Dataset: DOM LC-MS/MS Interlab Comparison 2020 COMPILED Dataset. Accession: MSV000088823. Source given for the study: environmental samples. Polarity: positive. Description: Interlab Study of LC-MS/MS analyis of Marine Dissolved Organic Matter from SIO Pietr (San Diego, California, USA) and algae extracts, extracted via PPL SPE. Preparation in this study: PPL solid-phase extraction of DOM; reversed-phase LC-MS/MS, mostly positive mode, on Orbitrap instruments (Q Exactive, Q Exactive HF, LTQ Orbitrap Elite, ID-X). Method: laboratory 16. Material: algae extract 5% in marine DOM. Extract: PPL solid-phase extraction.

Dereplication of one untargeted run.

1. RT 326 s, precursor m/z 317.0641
S [>20%]: 317.0638 [C16H13O7+ (precursor)]; 302.0402 [C15H10O7+•] | W [<5%]: 299.1280; 285.1190; 271.1311; 271.0952; 257.1164; 257.0766; 243.1357; 243.0990; 229.1197; 229.0845; 225.1261; 215.1056; 211.1108; 183.1158; 171.1159; 157.1002
Ion formula C16H13O7+; adduct and structure open. (p = 0.99)

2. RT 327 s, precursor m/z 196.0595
S [>20%]: 196.0593 [C9H10NO4+ (precursor)]; 182.0438 [C8H8NO4+ (CH2 lost)]; 154.0489 [C7H8NO3+ (C2H2O lost)]; 140.0334 [C6H6NO3+ (C3H4O lost)] | M [5-20%]: 136.0749 | W [<5%]: 178.1206; 178.0931; 178.0472; 168.0641; 164.0690; 150.0998; 138.0903; 136.0836; 136.0384; 122.0229; 114.1271; 108.0882; 107.0849
Likely formula C9H9NO4 ([M+H]+, ion C9H10NO4+). (p = 0.97).
Ranked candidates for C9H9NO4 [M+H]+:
  COC(=O)c1cccc(C(=O)OC)n1 14%
  other 86%

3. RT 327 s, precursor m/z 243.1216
S [>20%]: 183.1005 [C10H15O3+ (C2H4O2 lost)]; 179.0693 [C10H11O3+ (C2H8O2 lost)]; 167.0692 [C9H11O3+ (C3H8O2 lost)]; 151.0745 [C9H11O2+ (C3H8O3 lost)]; 137.0590 [C8H9O2+]; 123.0797 [C8H11O+]; 107.0485 [C7H7O+]; 95.0485 [C6H7O+] | M [5-20%]: 225.1107 [C12H17O4+ (H2O lost)]; 211.0950 [C11H15O4+ (CH4O lost)]; 207.1006 [C12H15O3+ (2 H2O lost)]; 169.0850 [C9H13O3+ (C3H6O2 lost)]; 165.0900 [C10H13O2+ (C2H6O3 lost)]; 153.0537 [C8H9O3+ (C4H10O2 lost)]; 115.0382 [C5H7O3+]; 111.0433 [C6H7O2+]; 109.0643 [C7H9O+]; 105.0693 [C8H9+]
Likely formula C12H18O5 ([M+H]+, ion C12H19O5+). (p = 0.89)

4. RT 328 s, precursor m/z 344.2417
S [>20%]: 344.2411 [C18H34NO5+ (precursor)]; 102.0907 [C5H12NO+] | M [5-20%]: 123.1161 [C9H15+]; 81.0695 [C6H9+]; 62.0599 [C2H8NO+] | W [<5%]: 312.1602; 184.1684; 161.0800; 128.1062; 119.0332; 101.0228 [C4H5O3+]; 95.0850; 86.0960; 84.0803
Likely formula C18H33NO5 ([M+H]+, ion C18H34NO5+). Likely class: Fatty Acyls. (p = 0.98).
Ranked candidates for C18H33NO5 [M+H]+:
  CCCOC(=O)CCC(=O)OC1CC(C)(C)N(CCO)C(C)(C)C1 (in silico) 7%
  CC(C)OC(=O)CCC(=O)OC1CC(C)(C)N(CCO)C(C)(C)C1 (in silico) 4%
  other 89%

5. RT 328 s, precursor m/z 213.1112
S [>20%]: 195.1004 [C11H15O3+ (H2O lost)]; 177.0899 [C11H13O2+ (2 H2O lost)]; 149.0952 [C10H13O+ (CH2O2 + H2O lost)]; 135.0796 [C9H11O+ (C2H6O3 lost)]; 107.0849 [C8H11+] | M [5-20%]: 213.1103 [C11H17O4+ (precursor)]; 185.0968; 181.0846 [C10H13O3+ (CH4O lost)]; 167.1057 [C10H15O2+ (CH2O2 lost)]; 163.0743 [C10H11O2+ (CH6O2 lost)]; 159.0795 [C11H11O+ (3 H2O lost)]; 153.0900 [C9H13O2+ (C2H4O2 lost)]; 153.0540 [C8H9O3+ (C3H8O lost)]; 131.0848 [C10H11+ (CH6O4 lost)]; 121.1005 [C9H13+ (C2H4O4 lost)]; 117.0692 [C9H9+ (C2H8O4 lost)]; 95.0485 [C6H7O+]; 93.0693 [C7H9+]
Ion formula C11H17O4+; adduct and structure open. (p = 1.00)
